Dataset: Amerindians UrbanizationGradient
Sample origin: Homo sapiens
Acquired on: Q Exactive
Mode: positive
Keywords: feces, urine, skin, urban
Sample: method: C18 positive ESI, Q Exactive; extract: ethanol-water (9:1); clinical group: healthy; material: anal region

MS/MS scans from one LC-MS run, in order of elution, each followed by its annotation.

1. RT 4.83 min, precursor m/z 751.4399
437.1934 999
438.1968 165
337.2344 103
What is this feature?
Unknown.

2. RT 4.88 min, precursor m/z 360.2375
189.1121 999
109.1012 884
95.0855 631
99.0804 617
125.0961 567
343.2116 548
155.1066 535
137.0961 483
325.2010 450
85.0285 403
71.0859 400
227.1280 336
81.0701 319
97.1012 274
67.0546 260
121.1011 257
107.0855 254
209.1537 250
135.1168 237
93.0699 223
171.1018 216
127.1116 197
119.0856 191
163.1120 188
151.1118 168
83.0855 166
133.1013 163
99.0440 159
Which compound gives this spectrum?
C18H34NO6+; most likely C18H30O6 as [M+NH4]+. No structure assigned. (p = 0.94).
Peak formulas, by exact mass: 343.2116: C18H31O6+ (NH3 lost) | 325.2010: C18H29O5+ (H2O + NH3 lost) | 227.1280: C12H19O4+ | 209.1537: C13H21O2+ | 189.1121: C9H17O4+ | 171.1018: C9H15O3+ | 163.1120: C11H15O+ | 155.1066: C9H15O2+ | 151.1118: C10H15O+ | 137.0961: C9H13O+ | 127.1116: C8H15O+ | 119.0856: C9H11+ | 109.1012: C8H13+ | 107.0855: C8H11+ | 99.0804: C6H11O+ | 99.0440: C5H7O2+ | 97.1012: C7H13+ | 95.0855: C7H11+ | 93.0699: C7H9+ | 85.0285: C4H5O2+ | 83.0855: C6H11+ | 81.0701: C6H9+ | 71.0859: C5H11+ | 67.0546: C5H7+

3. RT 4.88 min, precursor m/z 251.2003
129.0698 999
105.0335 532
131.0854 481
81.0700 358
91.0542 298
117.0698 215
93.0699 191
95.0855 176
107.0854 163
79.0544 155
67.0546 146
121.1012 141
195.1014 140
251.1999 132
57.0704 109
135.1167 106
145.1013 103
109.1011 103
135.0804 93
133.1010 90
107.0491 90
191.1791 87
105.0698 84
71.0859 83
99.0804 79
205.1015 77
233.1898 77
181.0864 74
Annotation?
Ion formula C16H27O2+; adduct and structure open. (p = 1.00).
Peak formulas, by exact mass: 251.1999: C16H27O2+ (precursor) | 233.1898: C16H25O+ (H2O lost) | 191.1791: C14H23+ (C2H4O2 lost) | 135.0804: C9H11O+ | 131.0854: C10H11+ | 129.0698: C10H9+ | 117.0698: C9H9+ | 109.1011: C8H13+ | 107.0854: C8H11+ | 107.0491: C7H7O+ | 105.0698: C8H9+ | 105.0335: C7H5O+ | 99.0804: C6H11O+ | 95.0855: C7H11+ | 93.0699: C7H9+ | 91.0542: C7H7+ | 81.0700: C6H9+ | 79.0544: C6H7+ | 71.0859: C5H11+ | 67.0546: C5H7+ | 57.0704: C4H9+
